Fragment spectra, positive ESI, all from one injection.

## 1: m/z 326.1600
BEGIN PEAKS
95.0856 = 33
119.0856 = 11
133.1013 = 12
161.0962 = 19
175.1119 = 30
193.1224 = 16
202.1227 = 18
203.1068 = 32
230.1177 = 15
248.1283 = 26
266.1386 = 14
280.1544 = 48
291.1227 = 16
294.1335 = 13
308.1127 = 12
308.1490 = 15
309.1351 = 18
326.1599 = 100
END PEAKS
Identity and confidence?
Level 3: related to the [M+H]+ ion of 3-Pyrrolidineacetic acid, 2-carboxy-4-[(1Z,3E,5R)-5-carboxy-1-methyl-1,3-hexadien-1-yl]-, (2S,3S,4S)-, CC(=CC=CC(C)C(=O)O)C1CNC(C(=O)O)C1CC(=O)O, with +CH2 (+14.0157 Da). Formula C16H23NO6, [M+H]+. The link is tentative. Elutes at 4.1 min.
Peak assignments: 95.0856 C7H11+; 119.0856 C9H11+; 161.0962 C11H13O+ (C5H11NO5 lost); 175.1119 C12H15O+ (C4H9NO5 lost); 193.1224 C12H17O2+ (C4H7NO4 lost); 202.1227 C13H16NO+ (C3H8O5 lost); 203.1068 C13H15O2+ (C3H9NO4 lost); 230.1177 C14H16NO2+ (C2H8O4 lost); 248.1283 C14H18NO3+ (C2H6O3 lost); 266.1386 C14H20NO4+ (C2H4O2 lost); 280.1544 C15H22NO4+ (CH2O2 lost); 294.1335 C15H20NO5+ (CH4O lost); 308.1490 C16H22NO5+ (H2O lost); 326.1599 C16H24NO6+ (precursor)

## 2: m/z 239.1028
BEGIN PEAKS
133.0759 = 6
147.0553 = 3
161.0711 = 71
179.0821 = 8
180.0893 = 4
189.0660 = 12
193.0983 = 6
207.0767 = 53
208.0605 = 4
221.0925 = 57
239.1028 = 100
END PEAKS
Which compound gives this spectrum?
C11H15N2O4+; most likely C11H14N2O4 as [M+H]+. No structure assigned. Elutes at 4.1 min.
Peak assignments: 133.0759 C8H9N2+ (C3H6O4 lost); 147.0553 C8H7N2O+ (C3H8O3 lost); 161.0711 C9H9N2O+ (C2H6O3 lost); 179.0821 C9H11N2O2+ (C2H4O2 lost); 189.0660 C10H9N2O2+ (CH6O2 lost); 193.0983 C10H13N2O2+ (CH2O2 lost); 207.0767 C10H11N2O3+ (CH4O lost); 208.0605 C10H10NO4+ (CH5N lost); 221.0925 C11H13N2O3+ (H2O lost); 239.1028 C11H15N2O4+ (precursor)
Ranked candidates for C11H14N2O4 [M+H]+: 18% 3-[5-(3-methoxy-3-oxopropyl)pyrazin-2-yl]propanoic acid, COC(=O)CCc1cnc(CCC(=O)O)cn1; 82% not listed

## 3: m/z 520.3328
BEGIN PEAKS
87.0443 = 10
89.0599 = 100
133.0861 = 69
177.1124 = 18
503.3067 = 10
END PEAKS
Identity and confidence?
Neutral formula C22H46O12 ([M+NH4]+); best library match undecaethylene glycol, SMILES OCCOCCOCCOCCOCCOCCOCCOCCOCCOCCOCCO. Elutes at 4.1 min.
Peak assignments: 87.0443 C4H7O2+; 89.0599 C4H9O2+; 177.1124 C8H17O4+; 503.3067 C22H47O12+ (NH3 lost)

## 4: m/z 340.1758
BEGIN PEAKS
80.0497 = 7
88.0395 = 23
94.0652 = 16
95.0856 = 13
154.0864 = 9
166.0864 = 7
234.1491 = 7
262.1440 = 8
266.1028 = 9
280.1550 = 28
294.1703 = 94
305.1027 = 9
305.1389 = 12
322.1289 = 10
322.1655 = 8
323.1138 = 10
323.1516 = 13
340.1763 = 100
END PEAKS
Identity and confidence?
Ion formula C17H26NO6+; adduct and structure open. Elutes at 4.1 min.
Peak assignments: 80.0497 C5H6N+; 88.0395 C3H6NO2+; 94.0652 C6H8N+; 95.0856 C7H11+; 154.0864 C8H12NO2+ (C9H14O4 lost); 166.0864 C9H12NO2+ (C8H14O4 lost); 234.1491 C14H20NO2+ (C3H6O4 lost); 262.1440 C15H20NO3+ (C2H6O3 lost); 266.1028 C13H16NO5+ (C4H10O lost); 280.1550 C15H22NO4+ (C2H4O2 lost); 294.1703 C16H24NO4+ (CH2O2 lost); 305.1389 C17H21O5+ (H2O + NH3 lost); 322.1655 C17H24NO5+ (H2O lost); 340.1763 C17H26NO6+ (precursor)

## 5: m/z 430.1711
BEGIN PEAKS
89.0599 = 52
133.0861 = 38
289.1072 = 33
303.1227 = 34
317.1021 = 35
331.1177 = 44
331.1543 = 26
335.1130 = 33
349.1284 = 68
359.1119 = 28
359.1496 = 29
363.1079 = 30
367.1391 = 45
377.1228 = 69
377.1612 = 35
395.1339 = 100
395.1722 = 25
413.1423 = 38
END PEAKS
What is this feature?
C19H28NO10+; most likely C19H24O10 as [M+NH4]+. No structure assigned. Elutes at 4.1 min.
Peak assignments: 89.0599 C4H9O2+; 289.1072 C16H17O5+ (C3H11NO5 lost); 303.1227 C17H19O5+ (C2H9NO5 lost); 317.1021 C17H17O6+ (C2H11NO4 lost); 331.1177 C18H19O6+ (CH9NO4 lost); 335.1130 C17H19O7+ (C2H9NO3 lost); 349.1284 C18H21O7+ (CH7NO3 lost); 359.1119 C19H19O7+ (H9NO3 lost); 363.1079 C18H19O8+ (CH9NO2 lost); 367.1391 C18H23O8+ (CH5NO2 lost); 377.1228 C19H21O8+ (2 H2O + NH3 lost); 395.1339 C19H23O9+ (H2O + NH3 lost)

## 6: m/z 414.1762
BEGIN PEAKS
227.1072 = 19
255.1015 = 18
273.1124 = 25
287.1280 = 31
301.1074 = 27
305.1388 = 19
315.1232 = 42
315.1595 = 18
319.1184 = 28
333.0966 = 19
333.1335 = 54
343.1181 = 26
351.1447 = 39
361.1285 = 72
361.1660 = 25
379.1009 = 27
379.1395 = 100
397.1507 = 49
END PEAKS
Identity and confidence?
C19H28NO9+; most likely C19H24O9 as [M+NH4]+. No structure assigned. Elutes at 4.1 min.
Peak assignments: 227.1072 C15H15O2+ (C4H13NO7 lost); 255.1015 C16H15O3+ (C3H13NO6 lost); 273.1124 C16H17O4+ (C3H11NO5 lost); 287.1280 C17H19O4+ (C2H9NO5 lost); 301.1074 C17H17O5+ (C2H11NO4 lost); 305.1388 C17H21O5+ (C2H7NO4 lost); 315.1232 C18H19O5+ (CH9NO4 lost); 319.1184 C17H19O6+ (C2H9NO3 lost); 333.0966 C17H17O7+ (C2H11NO2 lost); 333.1335 C18H21O6+ (CH7NO3 lost); 343.1181 C19H19O6+ (H9NO3 lost); 351.1447 C18H23O7+ (CH5NO2 lost); 361.1285 C19H21O7+ (2 H2O + NH3 lost); 379.1395 C19H23O8+ (H2O + NH3 lost); 397.1507 C19H25O9+ (NH3 lost)

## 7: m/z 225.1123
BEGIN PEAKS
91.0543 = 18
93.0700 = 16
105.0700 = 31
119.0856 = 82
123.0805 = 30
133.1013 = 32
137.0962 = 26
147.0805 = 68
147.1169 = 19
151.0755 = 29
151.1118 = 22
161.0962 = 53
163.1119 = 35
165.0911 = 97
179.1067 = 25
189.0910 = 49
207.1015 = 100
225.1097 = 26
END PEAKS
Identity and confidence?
Ion formula C12H17O4+; adduct and structure open. Elutes at 4.2 min.
Peak assignments: 91.0543 C7H7+ (C5H10O4 lost); 93.0700 C7H9+ (C5H8O4 lost); 105.0700 C8H9+ (C4H8O4 lost); 119.0856 C9H11+ (C3H6O4 lost); 123.0805 C8H11O+ (C4H6O3 lost); 137.0962 C9H13O+ (C3H4O3 lost); 147.0805 C10H11O+ (C2H6O3 lost); 147.1169 C11H15+ (CH2O4 lost); 151.0755 C9H11O2+ (C3H6O2 lost); 151.1118 C10H15O+ (C2H2O3 lost); 161.0962 C11H13O+ (CH2O2 + H2O lost); 163.1119 C11H15O+ (CH2O3 lost); 165.0911 C10H13O2+ (C2H4O2 lost); 179.1067 C11H15O2+ (CH2O2 lost); 189.0910 C12H13O2+ (2 H2O lost); 207.1015 C12H15O3+ (H2O lost); 225.1097 C12H17O4+ (precursor)

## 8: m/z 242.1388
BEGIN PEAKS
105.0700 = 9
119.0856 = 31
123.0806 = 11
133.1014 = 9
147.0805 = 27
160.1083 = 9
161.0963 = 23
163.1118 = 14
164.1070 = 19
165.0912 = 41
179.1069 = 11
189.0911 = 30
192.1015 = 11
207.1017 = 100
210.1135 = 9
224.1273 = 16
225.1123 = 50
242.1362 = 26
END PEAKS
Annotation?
Ion formula C12H20NO4+; adduct and structure open. Elutes at 4.2 min.
Peak assignments: 105.0700 C8H9+ (C4H11NO4 lost); 119.0856 C9H11+ (C3H9NO4 lost); 123.0806 C8H11O+ (C4H9NO3 lost); 147.0805 C10H11O+ (C2H9NO3 lost); 161.0963 C11H13O+ (CH7NO3 lost); 163.1118 C11H15O+ (CH5NO3 lost); 164.1070 C10H14NO+ (C2H6O3 lost); 165.0912 C10H13O2+ (C2H7NO2 lost); 179.1069 C11H15O2+ (CH5NO2 lost); 189.0911 C12H13O2+ (2 H2O + NH3 lost); 192.1015 C11H14NO2+ (CH6O2 lost); 207.1017 C12H15O3+ (H2O + NH3 lost); 210.1135 C11H16NO3+ (CH4O lost); 225.1123 C12H17O4+ (NH3 lost); 242.1362 C12H20NO4+ (precursor)

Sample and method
Source given for the study: Ocean Environmental Samples
Instrument: Q Exactive
Sample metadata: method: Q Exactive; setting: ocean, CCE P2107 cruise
Dataset: 220420 CCEP2107JA EnvMetabOrbi
Tags: Ocean
